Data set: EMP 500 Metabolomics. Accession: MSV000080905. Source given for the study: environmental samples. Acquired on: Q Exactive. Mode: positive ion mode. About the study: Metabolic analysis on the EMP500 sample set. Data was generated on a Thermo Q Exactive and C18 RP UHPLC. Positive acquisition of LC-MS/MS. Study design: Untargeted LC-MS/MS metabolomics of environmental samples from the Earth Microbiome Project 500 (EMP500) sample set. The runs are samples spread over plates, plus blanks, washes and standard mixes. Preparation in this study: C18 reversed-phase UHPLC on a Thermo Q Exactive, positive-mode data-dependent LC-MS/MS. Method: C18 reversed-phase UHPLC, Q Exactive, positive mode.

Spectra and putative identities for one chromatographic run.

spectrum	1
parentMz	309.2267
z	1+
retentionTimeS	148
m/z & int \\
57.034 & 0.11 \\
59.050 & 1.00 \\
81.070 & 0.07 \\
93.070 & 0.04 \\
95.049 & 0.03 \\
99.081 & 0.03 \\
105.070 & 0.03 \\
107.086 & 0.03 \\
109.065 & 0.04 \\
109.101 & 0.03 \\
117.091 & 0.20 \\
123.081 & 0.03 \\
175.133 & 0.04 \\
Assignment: Likely formula C15H32O6 ([M+H]+, ion C15H33O6+). Likely class: Organooxygen compounds. Estimated probability 0.92.
Annotated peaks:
- 57.034 = C3H5O+
- 59.050 = C3H7O+
- 81.070 = C6H9+
- 109.065 = C7H9O+
- 117.091 = C6H13O2+
Possible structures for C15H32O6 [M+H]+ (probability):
- PPG (5), CC(O)COC(C)COC(C)COC(C)COC(C)CO: 0.28
- CC(O)COCC(C)OC(C)COCC(C)OC(C)CO: 0.08
- CC(O)COC(C)COCC(C)OCC(C)OCC(C)O: 0.04
- OCCCOCCCOCCCOCCCOCCCO: 0.03
- none of these: 0.57

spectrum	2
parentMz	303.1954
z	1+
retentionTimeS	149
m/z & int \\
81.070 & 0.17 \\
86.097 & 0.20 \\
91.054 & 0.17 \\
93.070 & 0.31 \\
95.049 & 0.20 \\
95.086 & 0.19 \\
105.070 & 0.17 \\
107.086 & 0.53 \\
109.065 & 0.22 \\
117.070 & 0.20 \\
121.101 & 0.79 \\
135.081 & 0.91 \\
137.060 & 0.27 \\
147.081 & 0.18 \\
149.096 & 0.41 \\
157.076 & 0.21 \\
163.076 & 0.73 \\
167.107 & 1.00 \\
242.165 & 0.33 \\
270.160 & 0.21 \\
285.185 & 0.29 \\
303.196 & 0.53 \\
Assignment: The ion is best explained as C19H27O3+.
Annotated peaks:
- 81.070 = C6H9+
- 91.054 = C7H7+
- 93.070 = C7H9+
- 95.049 = C6H7O+
- 95.086 = C7H11+
- 105.070 = C8H9+
- 107.086 = C8H11+
- 109.065 = C7H9O+
- 117.070 = C9H9+
- 121.101 = C9H13+
- 135.081 = C9H11O+
- 137.060 = C8H9O2+
- 147.081 = C10H11O+
- 149.096 = C10H13O+
- 163.076 = C10H11O2+
- 167.107 = C10H15O2+
- 242.165 = C17H22O+•
- 285.185 = C19H25O2+ (H2O lost)
- 303.196 = C19H27O3+ (precursor)

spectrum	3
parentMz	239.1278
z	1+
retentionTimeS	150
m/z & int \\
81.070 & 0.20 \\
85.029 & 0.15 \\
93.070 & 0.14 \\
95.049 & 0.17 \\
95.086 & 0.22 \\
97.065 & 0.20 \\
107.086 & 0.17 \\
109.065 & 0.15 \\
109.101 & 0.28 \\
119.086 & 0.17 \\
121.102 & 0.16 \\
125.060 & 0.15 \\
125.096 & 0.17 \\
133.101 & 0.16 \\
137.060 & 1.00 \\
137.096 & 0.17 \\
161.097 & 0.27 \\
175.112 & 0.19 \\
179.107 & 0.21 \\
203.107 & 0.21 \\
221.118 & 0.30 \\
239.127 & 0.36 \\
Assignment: Ion formula C13H19O4+; adduct and structure open. Estimated probability 1.00.
Annotated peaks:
- 81.070 = C6H9+
- 85.029 = C4H5O2+
- 93.070 = C7H9+
- 95.049 = C6H7O+
- 95.086 = C7H11+
- 97.065 = C6H9O+
- 107.086 = C8H11+
- 109.065 = C7H9O+
- 109.101 = C8H13+
- 119.086 = C9H11+
- 121.102 = C9H13+
- 125.060 = C7H9O2+
- 125.096 = C8H13O+
- 133.101 = C10H13+
- 137.060 = C8H9O2+
- 137.096 = C9H13O+
- 161.097 = C11H13O+ (C2H6O3 lost)
- 175.112 = C12H15O+ (CH2O2 + H2O lost)
- 179.107 = C11H15O2+ (C2H4O2 lost)
- 203.107 = C13H15O2+ (2 H2O lost)
- 221.118 = C13H17O3+ (H2O lost)
- 239.127 = C13H19O4+ (precursor)

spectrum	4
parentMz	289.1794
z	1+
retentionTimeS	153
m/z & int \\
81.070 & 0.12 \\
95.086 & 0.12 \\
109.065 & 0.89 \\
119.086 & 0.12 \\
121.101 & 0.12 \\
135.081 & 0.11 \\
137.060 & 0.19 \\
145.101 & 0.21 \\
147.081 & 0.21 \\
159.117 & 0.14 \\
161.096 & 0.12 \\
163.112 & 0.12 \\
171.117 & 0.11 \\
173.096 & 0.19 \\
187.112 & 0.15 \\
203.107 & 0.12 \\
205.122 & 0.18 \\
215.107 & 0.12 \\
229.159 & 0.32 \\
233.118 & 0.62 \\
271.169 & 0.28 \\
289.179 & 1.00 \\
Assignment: Ion formula C18H25O3+; adduct and structure open. Estimated probability 1.00.
Annotated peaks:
- 81.070 = C6H9+
- 95.086 = C7H11+
- 109.065 = C7H9O+
- 119.086 = C9H11+
- 121.101 = C9H13+
- 135.081 = C9H11O+
- 137.060 = C8H9O2+
- 145.101 = C11H13+
- 147.081 = C10H11O+
- 159.117 = C12H15+
- 161.096 = C11H13O+
- 163.112 = C11H15O+
- 171.117 = C13H15+
- 173.096 = C12H13O+
- 187.112 = C13H15O+
- 203.107 = C13H15O2+ (C5H10O lost)
- 205.122 = C13H17O2+ (C5H8O lost)
- 215.107 = C14H15O2+ (C4H10O lost)
- 229.159 = C16H21O+ (C2H4O2 lost)
- 233.118 = C14H17O3+ (C4H8 lost)
- 271.169 = C18H23O2+ (H2O lost)
- 289.179 = C18H25O3+ (precursor)

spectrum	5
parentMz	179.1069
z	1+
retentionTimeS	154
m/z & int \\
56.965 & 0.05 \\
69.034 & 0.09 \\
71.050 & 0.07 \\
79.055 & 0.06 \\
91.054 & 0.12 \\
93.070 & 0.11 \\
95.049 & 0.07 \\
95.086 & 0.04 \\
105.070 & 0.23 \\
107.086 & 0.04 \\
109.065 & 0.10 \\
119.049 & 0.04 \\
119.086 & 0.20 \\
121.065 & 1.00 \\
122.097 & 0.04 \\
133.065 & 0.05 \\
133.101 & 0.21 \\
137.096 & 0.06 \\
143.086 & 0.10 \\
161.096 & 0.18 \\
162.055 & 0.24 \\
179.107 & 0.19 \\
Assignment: Ion formula C11H15O2+; adduct and structure open. Estimated probability 1.00. Co-elutes with 3, which gives this ion as a fragment: possibly formed in the source.
Annotated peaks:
- 69.034 = C4H5O+
- 71.050 = C4H7O+
- 79.055 = C6H7+
- 91.054 = C7H7+ (C4H8O2 lost)
- 93.070 = C7H9+ (C4H6O2 lost)
- 95.049 = C6H7O+ (C5H8O lost)
- 95.086 = C7H11+ (C4H4O2 lost)
- 105.070 = C8H9+ (C3H6O2 lost)
- 107.086 = C8H11+ (C3H4O2 lost)
- 109.065 = C7H9O+ (C4H6O lost)
- 119.086 = C9H11+ (C2H4O2 lost)
- 121.065 = C8H9O+ (C3H6O lost)
- 133.065 = C9H9O+ (C2H6O lost)
- 133.101 = C10H13+ (CH2O2 lost)
- 137.096 = C9H13O+ (C2H2O lost)
- 143.086 = C11H11+ (2 H2O lost)
- 161.096 = C11H13O+ (H2O lost)
- 179.107 = C11H15O2+ (precursor)

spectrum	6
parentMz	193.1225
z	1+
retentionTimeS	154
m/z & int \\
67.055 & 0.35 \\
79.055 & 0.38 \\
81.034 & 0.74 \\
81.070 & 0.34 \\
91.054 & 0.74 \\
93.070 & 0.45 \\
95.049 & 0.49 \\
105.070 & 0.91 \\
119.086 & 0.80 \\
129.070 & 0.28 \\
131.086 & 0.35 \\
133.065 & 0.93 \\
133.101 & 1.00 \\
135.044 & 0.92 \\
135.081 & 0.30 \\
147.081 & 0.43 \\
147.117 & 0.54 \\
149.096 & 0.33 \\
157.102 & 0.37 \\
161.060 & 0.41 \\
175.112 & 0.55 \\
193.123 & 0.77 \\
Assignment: Ion formula C12H17O2+; adduct and structure open. Estimated probability 1.00.
Annotated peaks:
- 67.055 = C5H7+
- 79.055 = C6H7+
- 81.034 = C5H5O+
- 81.070 = C6H9+
- 91.054 = C7H7+
- 93.070 = C7H9+
- 95.049 = C6H7O+ (C6H10O lost)
- 105.070 = C8H9+ (C4H8O2 lost)
- 119.086 = C9H11+ (C3H6O2 lost)
- 129.070 = C10H9+ (C2H8O2 lost)
- 131.086 = C10H11+ (C2H6O2 lost)
- 133.065 = C9H9O+ (C3H8O lost)
- 133.101 = C10H13+ (C2H4O2 lost)
- 135.044 = C8H7O2+ (C4H10 lost)
- 135.081 = C9H11O+ (C3H6O lost)
- 147.081 = C10H11O+ (C2H6O lost)
- 147.117 = C11H15+ (CH2O2 lost)
- 149.096 = C10H13O+ (C2H4O lost)
- 157.102 = C12H13+ (2 H2O lost)
- 175.112 = C12H15O+ (H2O lost)
- 193.123 = C12H17O2+ (precursor)

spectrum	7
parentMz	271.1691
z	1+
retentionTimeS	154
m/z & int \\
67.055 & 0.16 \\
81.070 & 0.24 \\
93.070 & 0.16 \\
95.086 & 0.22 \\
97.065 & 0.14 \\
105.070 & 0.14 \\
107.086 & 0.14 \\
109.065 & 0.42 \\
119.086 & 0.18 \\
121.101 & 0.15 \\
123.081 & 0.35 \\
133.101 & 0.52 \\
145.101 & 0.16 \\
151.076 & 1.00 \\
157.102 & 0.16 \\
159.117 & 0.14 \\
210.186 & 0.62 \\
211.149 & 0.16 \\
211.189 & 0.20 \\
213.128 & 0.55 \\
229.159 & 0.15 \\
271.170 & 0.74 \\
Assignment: Ion formula C18H23O2+; adduct and structure open. Estimated probability 0.99.
Annotated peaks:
- 67.055 = C5H7+
- 81.070 = C6H9+
- 93.070 = C7H9+
- 95.086 = C7H11+
- 97.065 = C6H9O+
- 105.070 = C8H9+
- 107.086 = C8H11+
- 109.065 = C7H9O+
- 119.086 = C9H11+
- 121.101 = C9H13+
- 123.081 = C8H11O+
- 133.101 = C10H13+
- 145.101 = C11H13+
- 151.076 = C9H11O2+
- 157.102 = C12H13+
- 159.117 = C12H15+
- 211.149 = C16H19+ (C2H4O2 lost)
- 213.128 = C15H17O+ (C3H6O lost)
- 229.159 = C16H21O+ (C2H2O lost)
- 271.170 = C18H23O2+ (precursor)

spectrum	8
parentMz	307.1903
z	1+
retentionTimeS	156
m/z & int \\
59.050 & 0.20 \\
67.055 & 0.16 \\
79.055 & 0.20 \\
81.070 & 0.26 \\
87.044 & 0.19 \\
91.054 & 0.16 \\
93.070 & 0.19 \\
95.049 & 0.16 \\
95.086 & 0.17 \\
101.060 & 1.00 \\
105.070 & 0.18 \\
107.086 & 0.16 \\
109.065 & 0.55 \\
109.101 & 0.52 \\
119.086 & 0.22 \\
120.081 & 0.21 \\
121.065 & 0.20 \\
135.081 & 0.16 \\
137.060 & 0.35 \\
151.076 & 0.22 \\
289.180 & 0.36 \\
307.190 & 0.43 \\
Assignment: Formula only (level 4): ion C18H27O4+; adduct uncertain.
Annotated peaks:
- 59.050 = C3H7O+
- 67.055 = C5H7+
- 79.055 = C6H7+
- 81.070 = C6H9+
- 87.044 = C4H7O2+
- 91.054 = C7H7+
- 93.070 = C7H9+
- 95.049 = C6H7O+
- 95.086 = C7H11+
- 101.060 = C5H9O2+
- 105.070 = C8H9+
- 107.086 = C8H11+
- 109.065 = C7H9O+
- 109.101 = C8H13+
- 119.086 = C9H11+
- 121.065 = C8H9O+
- 135.081 = C9H11O+
- 137.060 = C8H9O2+
- 151.076 = C9H11O2+
- 289.180 = C18H25O3+ (H2O lost)
- 307.190 = C18H27O4+ (precursor)

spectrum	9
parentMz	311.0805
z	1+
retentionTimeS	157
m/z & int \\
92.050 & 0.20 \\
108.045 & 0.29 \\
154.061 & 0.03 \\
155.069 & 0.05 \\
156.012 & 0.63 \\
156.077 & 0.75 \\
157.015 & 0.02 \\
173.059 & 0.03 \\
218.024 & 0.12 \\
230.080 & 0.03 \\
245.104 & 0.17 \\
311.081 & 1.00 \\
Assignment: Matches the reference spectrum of Sulfadimethoxine. Formula C12H14N4O4S, ion [M+H]+, structure COc1cc(NS(=O)(=O)c2ccc(N)cc2)nc(OC)n1. Alternative with the same formula: Sulfadoxine (COc1ncnc(NS(=O)(=O)c2ccc(N)cc2)c1OC). (Benzenoids > Benzene and substituted derivatives).
Annotated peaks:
- 92.050 = C6H6N+
- 108.045 = C6H6NO+
- 154.061 = C6H8N3O2+
- 156.012 = C6H6NO2S+
- 156.077 = C6H10N3O2+
- 218.024 = C6H8N3O4S+ (C6H7N lost)
- 245.104 = C12H13N4O2+ (H2O2S lost)
- 311.081 = C12H15N4O4S+ (precursor)

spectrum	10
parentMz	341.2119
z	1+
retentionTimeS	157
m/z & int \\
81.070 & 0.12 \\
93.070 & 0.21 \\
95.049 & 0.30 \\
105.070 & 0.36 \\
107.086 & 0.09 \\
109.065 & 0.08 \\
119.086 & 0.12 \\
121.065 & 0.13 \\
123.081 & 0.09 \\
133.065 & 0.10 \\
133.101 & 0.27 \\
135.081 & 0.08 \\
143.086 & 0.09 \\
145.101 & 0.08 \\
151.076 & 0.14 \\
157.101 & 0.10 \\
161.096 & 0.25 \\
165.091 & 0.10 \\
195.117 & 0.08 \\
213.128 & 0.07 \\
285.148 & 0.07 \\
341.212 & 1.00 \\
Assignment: Ion formula C22H29O3+; adduct and structure open. Estimated probability 1.00.
Annotated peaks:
- 81.070 = C6H9+
- 93.070 = C7H9+
- 95.049 = C6H7O+
- 105.070 = C8H9+
- 107.086 = C8H11+
- 109.065 = C7H9O+
- 119.086 = C9H11+
- 121.065 = C8H9O+
- 123.081 = C8H11O+
- 133.065 = C9H9O+
- 133.101 = C10H13+
- 135.081 = C9H11O+
- 143.086 = C11H11+
- 145.101 = C11H13+
- 151.076 = C9H11O2+
- 157.101 = C12H13+
- 161.096 = C11H13O+
- 165.091 = C10H13O2+
- 195.117 = C15H15+
- 213.128 = C15H17O+
- 285.148 = C18H21O3+ (C4H8 lost)
- 341.212 = C22H29O3+ (precursor)

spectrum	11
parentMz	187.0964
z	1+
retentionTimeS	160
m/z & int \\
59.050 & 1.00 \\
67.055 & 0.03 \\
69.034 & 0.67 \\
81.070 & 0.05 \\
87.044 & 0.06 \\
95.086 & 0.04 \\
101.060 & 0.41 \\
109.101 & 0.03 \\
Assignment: Ion formula C9H15O4+; adduct and structure open. Estimated probability 0.99.
Annotated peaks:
- 59.050 = C3H7O+
- 69.034 = C4H5O+
- 81.070 = C6H9+
- 87.044 = C4H7O2+
- 101.060 = C5H9O2+ (C4H6O2 lost)

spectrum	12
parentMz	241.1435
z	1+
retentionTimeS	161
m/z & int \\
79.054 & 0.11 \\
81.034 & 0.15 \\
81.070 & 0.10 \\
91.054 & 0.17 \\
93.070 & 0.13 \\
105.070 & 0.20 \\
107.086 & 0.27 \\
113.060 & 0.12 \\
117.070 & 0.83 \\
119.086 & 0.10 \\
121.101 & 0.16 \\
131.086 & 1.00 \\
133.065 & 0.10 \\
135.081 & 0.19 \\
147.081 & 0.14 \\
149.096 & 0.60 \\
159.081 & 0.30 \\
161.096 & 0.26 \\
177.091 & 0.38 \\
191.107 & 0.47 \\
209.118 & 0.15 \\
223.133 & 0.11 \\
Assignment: Likely formula C13H20O4 ([M+H]+, ion C13H21O4+). Estimated probability 0.84.
Annotated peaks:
- 79.054 = C6H7+
- 81.034 = C5H5O+
- 81.070 = C6H9+
- 91.054 = C7H7+
- 93.070 = C7H9+
- 105.070 = C8H9+
- 107.086 = C8H11+
- 113.060 = C6H9O2+
- 117.070 = C9H9+
- 119.086 = C9H11+
- 121.101 = C9H13+
- 131.086 = C10H11+
- 135.081 = C9H11O+
- 147.081 = C10H11O+ (C3H10O3 lost)
- 149.096 = C10H13O+ (C3H8O3 lost)
- 159.081 = C11H11O+ (C2H10O3 lost)
- 161.096 = C11H13O+ (C2H8O3 lost)
- 177.091 = C11H13O2+ (C2H8O2 lost)
- 191.107 = C12H15O2+ (CH6O2 lost)
- 209.118 = C12H17O3+ (CH4O lost)
- 223.133 = C13H19O3+ (H2O lost)
Possible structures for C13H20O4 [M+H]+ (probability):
- COC(=O)CC=CCC=CCCCC(=O)OC (in silico): 0.12
- methyl tuberonate, COC(=O)CC1CCC(=O)C1CC=CCCO: 0.10
- COC(=O)CCCC=CCC1CC2OC2C1O: 0.04
- none of these: 0.74

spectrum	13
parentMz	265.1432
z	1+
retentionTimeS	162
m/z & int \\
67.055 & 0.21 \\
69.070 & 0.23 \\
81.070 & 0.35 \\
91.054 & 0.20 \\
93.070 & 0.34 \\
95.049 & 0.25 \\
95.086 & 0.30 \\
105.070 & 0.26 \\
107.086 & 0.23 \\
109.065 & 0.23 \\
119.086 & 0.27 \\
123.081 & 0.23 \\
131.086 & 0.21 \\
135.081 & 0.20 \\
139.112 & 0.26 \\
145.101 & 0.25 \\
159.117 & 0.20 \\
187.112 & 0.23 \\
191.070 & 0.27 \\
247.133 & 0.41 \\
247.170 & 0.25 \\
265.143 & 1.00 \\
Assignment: Ion formula C15H21O4+; adduct and structure open. Estimated probability 1.00.
Annotated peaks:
- 67.055 = C5H7+
- 69.070 = C5H9+
- 81.070 = C6H9+
- 91.054 = C7H7+
- 93.070 = C7H9+
- 95.049 = C6H7O+
- 95.086 = C7H11+
- 105.070 = C8H9+
- 107.086 = C8H11+
- 109.065 = C7H9O+
- 119.086 = C9H11+
- 123.081 = C8H11O+
- 131.086 = C10H11+
- 135.081 = C9H11O+
- 139.112 = C9H15O+
- 145.101 = C11H13+
- 159.117 = C12H15+
- 187.112 = C13H15O+ (C2H6O3 lost)
- 191.070 = C11H11O3+ (C4H10O lost)
- 247.133 = C15H19O3+ (H2O lost)
- 265.143 = C15H21O4+ (precursor)

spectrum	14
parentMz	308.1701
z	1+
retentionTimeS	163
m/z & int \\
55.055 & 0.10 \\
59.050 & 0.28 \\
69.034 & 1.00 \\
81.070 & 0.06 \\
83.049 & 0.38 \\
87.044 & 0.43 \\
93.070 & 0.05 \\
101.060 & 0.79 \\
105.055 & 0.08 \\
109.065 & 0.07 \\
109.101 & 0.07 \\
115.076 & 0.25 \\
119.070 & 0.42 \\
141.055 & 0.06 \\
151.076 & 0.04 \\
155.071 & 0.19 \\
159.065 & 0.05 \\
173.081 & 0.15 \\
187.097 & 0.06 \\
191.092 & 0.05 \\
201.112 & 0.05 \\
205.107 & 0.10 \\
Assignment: Likely formula C13H22O7 ([M+NH4]+, ion C13H26NO7+). Estimated probability 0.97.
Annotated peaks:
- 55.055 = C4H7+
- 59.050 = C3H7O+
- 69.034 = C4H5O+
- 81.070 = C6H9+
- 83.049 = C5H7O+
- 87.044 = C4H7O2+
- 93.070 = C7H9+
- 101.060 = C5H9O2+
- 105.055 = C4H9O3+
- 109.065 = C7H9O+
- 109.101 = C8H13+
- 115.076 = C6H11O2+
- 119.070 = C5H11O3+
- 141.055 = C7H9O3+
- 151.076 = C9H11O2+
- 155.071 = C8H11O3+
- 159.065 = C7H11O4+
- 173.081 = C8H13O4+
- 187.097 = C9H15O4+
- 191.092 = C8H15O5+
- 201.112 = C10H17O4+
- 205.107 = C9H17O5+
Possible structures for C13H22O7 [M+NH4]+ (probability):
- COC(=O)CC(C)OC(=O)CC(C)OC(=O)CC(C)O: 0.11
- none of these: 0.89

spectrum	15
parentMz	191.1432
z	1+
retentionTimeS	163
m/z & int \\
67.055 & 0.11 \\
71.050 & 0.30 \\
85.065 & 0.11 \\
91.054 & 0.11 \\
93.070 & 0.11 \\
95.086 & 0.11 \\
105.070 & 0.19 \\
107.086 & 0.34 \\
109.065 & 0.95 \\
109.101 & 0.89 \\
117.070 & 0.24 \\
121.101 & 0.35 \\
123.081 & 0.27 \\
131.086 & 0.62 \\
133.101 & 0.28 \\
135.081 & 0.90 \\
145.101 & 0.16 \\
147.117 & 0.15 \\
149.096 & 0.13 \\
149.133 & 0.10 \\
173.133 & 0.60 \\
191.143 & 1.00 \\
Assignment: Ion formula C13H19O+; adduct and structure open. Estimated probability 1.00.
Annotated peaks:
- 67.055 = C5H7+
- 71.050 = C4H7O+
- 85.065 = C5H9O+
- 91.054 = C7H7+
- 93.070 = C7H9+ (C6H10O lost)
- 95.086 = C7H11+ (C6H8O lost)
- 105.070 = C8H9+ (C5H10O lost)
- 107.086 = C8H11+ (C5H8O lost)
- 109.065 = C7H9O+ (C6H10 lost)
- 109.101 = C8H13+ (C5H6O lost)
- 117.070 = C9H9+ (C4H10O lost)
- 121.101 = C9H13+ (C4H6O lost)
- 123.081 = C8H11O+ (C5H8 lost)
- 131.086 = C10H11+ (C3H8O lost)
- 133.101 = C10H13+ (C3H6O lost)
- 135.081 = C9H11O+ (C4H8 lost)
- 145.101 = C11H13+ (C2H6O lost)
- 147.117 = C11H15+ (C2H4O lost)
- 149.096 = C10H13O+ (C3H6 lost)
- 149.133 = C11H17+ (C2H2O lost)
- 173.133 = C13H17+ (H2O lost)
- 191.143 = C13H19O+ (precursor)

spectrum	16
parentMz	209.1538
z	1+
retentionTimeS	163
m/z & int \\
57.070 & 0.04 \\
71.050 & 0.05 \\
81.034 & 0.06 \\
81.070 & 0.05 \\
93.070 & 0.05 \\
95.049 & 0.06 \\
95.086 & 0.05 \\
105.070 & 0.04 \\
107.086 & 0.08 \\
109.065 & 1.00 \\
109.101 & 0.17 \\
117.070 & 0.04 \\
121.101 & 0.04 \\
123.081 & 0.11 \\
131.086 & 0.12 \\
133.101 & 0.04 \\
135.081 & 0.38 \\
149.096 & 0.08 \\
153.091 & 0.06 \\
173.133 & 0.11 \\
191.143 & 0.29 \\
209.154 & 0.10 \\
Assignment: Likely formula C13H20O2 ([M+H]+, ion C13H21O2+). Estimated probability 0.84.
Annotated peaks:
- 57.070 = C4H9+
- 71.050 = C4H7O+
- 81.034 = C5H5O+
- 81.070 = C6H9+
- 93.070 = C7H9+
- 95.049 = C6H7O+
- 95.086 = C7H11+
- 105.070 = C8H9+
- 107.086 = C8H11+
- 109.065 = C7H9O+
- 109.101 = C8H13+
- 121.101 = C9H13+ (C4H8O2 lost)
- 123.081 = C8H11O+ (C5H10O lost)
- 131.086 = C10H11+ (C3H10O2 lost)
- 135.081 = C9H11O+ (C4H10O lost)
- 149.096 = C10H13O+ (C3H8O lost)
- 153.091 = C9H13O2+ (C4H8 lost)
- 173.133 = C13H17+ (2 H2O lost)
- 191.143 = C13H19O+ (H2O lost)
- 209.154 = C13H21O2+ (precursor)

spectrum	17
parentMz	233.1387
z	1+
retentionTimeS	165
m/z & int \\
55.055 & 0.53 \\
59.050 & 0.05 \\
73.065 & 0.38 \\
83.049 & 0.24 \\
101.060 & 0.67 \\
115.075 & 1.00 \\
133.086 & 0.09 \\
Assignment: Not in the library, but it fragments like Ethylene glycol diglycidyl ether (C(COCC1CO1)OCC1CO1) offset by +58.0419 = +C3H6O. Likely C11H20O5, observed as [M+H]+. The formula is firmer than the structure.
Annotated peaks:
- 55.055 = C4H7+
- 59.050 = C3H7O+
- 73.065 = C4H9O+
- 83.049 = C5H7O+
- 101.060 = C5H9O2+
- 115.075 = C6H11O2+
- 133.086 = C6H13O3+

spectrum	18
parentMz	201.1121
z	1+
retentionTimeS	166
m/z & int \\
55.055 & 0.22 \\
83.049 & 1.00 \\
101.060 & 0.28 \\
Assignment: Ion formula C10H17O4+; adduct and structure open. Estimated probability 1.00.
Annotated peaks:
- 55.055 = C4H7+
- 83.049 = C5H7O+
- 101.060 = C5H9O2+

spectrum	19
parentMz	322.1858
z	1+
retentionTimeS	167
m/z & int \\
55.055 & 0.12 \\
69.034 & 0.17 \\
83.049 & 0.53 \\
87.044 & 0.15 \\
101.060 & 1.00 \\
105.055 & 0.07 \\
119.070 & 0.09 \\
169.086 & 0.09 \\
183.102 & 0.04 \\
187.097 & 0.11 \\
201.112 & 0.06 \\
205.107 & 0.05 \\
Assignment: Likely formula C14H24O7 ([M+NH4]+, ion C14H28NO7+). Estimated probability 0.98.
Annotated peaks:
- 55.055 = C4H7+
- 69.034 = C4H5O+
- 83.049 = C5H7O+
- 87.044 = C4H7O2+
- 101.060 = C5H9O2+
- 105.055 = C4H9O3+
- 119.070 = C5H11O3+
- 169.086 = C9H13O3+
- 187.097 = C9H15O4+
- 201.112 = C10H17O4+
- 205.107 = C9H17O5+

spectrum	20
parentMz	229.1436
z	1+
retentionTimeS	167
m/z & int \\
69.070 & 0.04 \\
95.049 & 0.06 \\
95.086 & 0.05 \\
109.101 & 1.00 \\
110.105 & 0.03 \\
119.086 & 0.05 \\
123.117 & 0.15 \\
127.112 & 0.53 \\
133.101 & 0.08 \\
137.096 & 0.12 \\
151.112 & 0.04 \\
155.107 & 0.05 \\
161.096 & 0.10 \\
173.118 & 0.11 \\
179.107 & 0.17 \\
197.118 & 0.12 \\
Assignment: Likely formula C12H20O4 ([M+H]+, ion C12H21O4+). Likely class: Keto acids and derivatives. Estimated probability 0.99.
Annotated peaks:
- 95.049 = C6H7O+
- 95.086 = C7H11+
- 109.101 = C8H13+
- 119.086 = C9H11+
- 123.117 = C9H15+
- 127.112 = C8H15O+
- 133.101 = C10H13+ (C2H8O4 lost)
- 137.096 = C9H13O+ (C3H8O3 lost)
- 151.112 = C10H15O+ (C2H6O3 lost)
- 155.107 = C9H15O2+ (C3H6O2 lost)
- 161.096 = C11H13O+ (CH8O3 lost)
- 173.118 = C9H17O3+ (C3H4O lost)
- 179.107 = C11H15O2+ (CH6O2 lost)
- 197.118 = C11H17O3+ (CH4O lost)

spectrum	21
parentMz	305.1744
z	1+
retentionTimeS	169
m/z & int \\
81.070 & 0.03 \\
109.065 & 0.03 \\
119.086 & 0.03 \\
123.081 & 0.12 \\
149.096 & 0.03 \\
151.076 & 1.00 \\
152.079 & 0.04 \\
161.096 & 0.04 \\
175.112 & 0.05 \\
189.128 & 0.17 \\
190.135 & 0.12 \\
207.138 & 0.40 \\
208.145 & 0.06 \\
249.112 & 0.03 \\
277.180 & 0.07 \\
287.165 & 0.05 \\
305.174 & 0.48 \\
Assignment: Ion formula C18H25O4+; adduct and structure open. Estimated probability 0.99.
Annotated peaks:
- 123.081 = C8H11O+
- 151.076 = C9H11O2+
- 175.112 = C12H15O+
- 189.128 = C13H17O+
- 190.135 = C13H18O+•
- 207.138 = C13H19O2+ (C5H6O2 lost)
- 277.180 = C17H25O3+ (CO lost)
- 287.165 = C18H23O3+ (H2O lost)
- 305.174 = C18H25O4+ (precursor)

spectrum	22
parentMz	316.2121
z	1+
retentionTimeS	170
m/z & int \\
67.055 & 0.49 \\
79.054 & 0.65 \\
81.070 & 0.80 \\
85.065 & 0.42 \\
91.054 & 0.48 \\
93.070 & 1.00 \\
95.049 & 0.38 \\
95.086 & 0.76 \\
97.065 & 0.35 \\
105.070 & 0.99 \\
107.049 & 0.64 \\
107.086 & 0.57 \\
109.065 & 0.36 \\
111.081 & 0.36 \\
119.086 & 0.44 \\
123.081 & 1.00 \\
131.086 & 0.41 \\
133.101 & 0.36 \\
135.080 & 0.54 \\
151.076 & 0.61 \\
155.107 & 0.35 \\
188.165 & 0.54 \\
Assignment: Ion formula C16H30NO5+; adduct and structure open. Estimated probability 1.00.
Annotated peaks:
- 67.055 = C5H7+
- 79.054 = C6H7+
- 81.070 = C6H9+
- 85.065 = C5H9O+
- 91.054 = C7H7+
- 93.070 = C7H9+
- 95.049 = C6H7O+
- 95.086 = C7H11+
- 97.065 = C6H9O+
- 105.070 = C8H9+
- 107.049 = C7H7O+
- 107.086 = C8H11+
- 109.065 = C7H9O+
- 111.081 = C7H11O+
- 119.086 = C9H11+
- 123.081 = C8H11O+
- 131.086 = C10H11+
- 133.101 = C10H13+
- 135.080 = C9H11O+
- 151.076 = C9H11O2+
- 155.107 = C9H15O2+
- 188.165 = C10H22NO2+

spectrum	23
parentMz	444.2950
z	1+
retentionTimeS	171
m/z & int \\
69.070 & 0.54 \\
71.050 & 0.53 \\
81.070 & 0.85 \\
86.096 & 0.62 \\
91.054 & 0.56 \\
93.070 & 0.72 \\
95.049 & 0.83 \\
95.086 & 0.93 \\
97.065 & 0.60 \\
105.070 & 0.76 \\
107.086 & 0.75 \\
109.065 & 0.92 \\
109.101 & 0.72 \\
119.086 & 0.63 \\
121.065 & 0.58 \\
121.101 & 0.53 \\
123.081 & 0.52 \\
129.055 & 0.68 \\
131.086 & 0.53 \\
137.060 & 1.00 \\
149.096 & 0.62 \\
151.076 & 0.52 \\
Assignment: Ion formula C23H42NO7+; adduct and structure open. Estimated probability 0.99.
Annotated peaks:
- 69.070 = C5H9+
- 71.050 = C4H7O+
- 81.070 = C6H9+
- 91.054 = C7H7+
- 93.070 = C7H9+
- 95.049 = C6H7O+
- 95.086 = C7H11+
- 97.065 = C6H9O+
- 105.070 = C8H9+
- 107.086 = C8H11+
- 109.065 = C7H9O+
- 109.101 = C8H13+
- 119.086 = C9H11+
- 121.065 = C8H9O+
- 121.101 = C9H13+
- 123.081 = C8H11O+
- 129.055 = C6H9O3+
- 131.086 = C10H11+
- 137.060 = C8H9O2+
- 149.096 = C10H13O+
- 151.076 = C9H11O2+

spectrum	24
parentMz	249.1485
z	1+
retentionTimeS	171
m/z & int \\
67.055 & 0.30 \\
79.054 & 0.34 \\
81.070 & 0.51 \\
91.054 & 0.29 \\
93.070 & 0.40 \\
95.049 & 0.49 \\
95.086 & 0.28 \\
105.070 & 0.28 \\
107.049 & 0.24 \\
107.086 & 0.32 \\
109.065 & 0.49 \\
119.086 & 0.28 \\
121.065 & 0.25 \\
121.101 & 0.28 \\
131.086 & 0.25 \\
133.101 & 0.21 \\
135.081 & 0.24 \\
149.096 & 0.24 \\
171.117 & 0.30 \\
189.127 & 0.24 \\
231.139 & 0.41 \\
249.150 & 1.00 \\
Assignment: Ion formula C15H21O3+; adduct and structure open. Estimated probability 1.00.
Annotated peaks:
- 67.055 = C5H7+
- 79.054 = C6H7+
- 81.070 = C6H9+
- 91.054 = C7H7+
- 93.070 = C7H9+
- 95.049 = C6H7O+
- 95.086 = C7H11+
- 105.070 = C8H9+
- 107.049 = C7H7O+
- 107.086 = C8H11+
- 109.065 = C7H9O+
- 119.086 = C9H11+
- 121.065 = C8H9O+
- 121.101 = C9H13+
- 131.086 = C10H11+
- 133.101 = C10H13+
- 135.081 = C9H11O+
- 149.096 = C10H13O+
- 171.117 = C13H15+ (C2H6O3 lost)
- 189.127 = C13H17O+ (C2H4O2 lost)
- 231.139 = C15H19O2+ (H2O lost)
- 249.150 = C15H21O3+ (precursor)

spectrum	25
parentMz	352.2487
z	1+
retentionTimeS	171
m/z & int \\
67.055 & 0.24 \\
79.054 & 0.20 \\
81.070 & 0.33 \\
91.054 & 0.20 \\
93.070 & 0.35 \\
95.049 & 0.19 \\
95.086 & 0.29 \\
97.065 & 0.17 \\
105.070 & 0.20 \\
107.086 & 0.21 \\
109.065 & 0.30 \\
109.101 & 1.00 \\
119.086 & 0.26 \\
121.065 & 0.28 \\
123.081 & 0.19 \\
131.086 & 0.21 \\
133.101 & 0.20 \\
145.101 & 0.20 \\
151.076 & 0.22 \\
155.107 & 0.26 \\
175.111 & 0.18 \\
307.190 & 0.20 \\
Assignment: Ion formula C20H34NO4+; adduct and structure open. Estimated probability 1.00.
Annotated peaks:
- 67.055 = C5H7+
- 79.054 = C6H7+
- 81.070 = C6H9+
- 91.054 = C7H7+
- 93.070 = C7H9+
- 95.049 = C6H7O+
- 95.086 = C7H11+
- 97.065 = C6H9O+
- 105.070 = C8H9+
- 107.086 = C8H11+
- 109.065 = C7H9O+
- 109.101 = C8H13+
- 119.086 = C9H11+
- 121.065 = C8H9O+
- 123.081 = C8H11O+
- 131.086 = C10H11+
- 133.101 = C10H13+
- 145.101 = C11H13+
- 151.076 = C9H11O2+
- 155.107 = C9H15O2+
- 175.111 = C12H15O+
- 307.190 = C18H27O4+ (C2H7N lost)
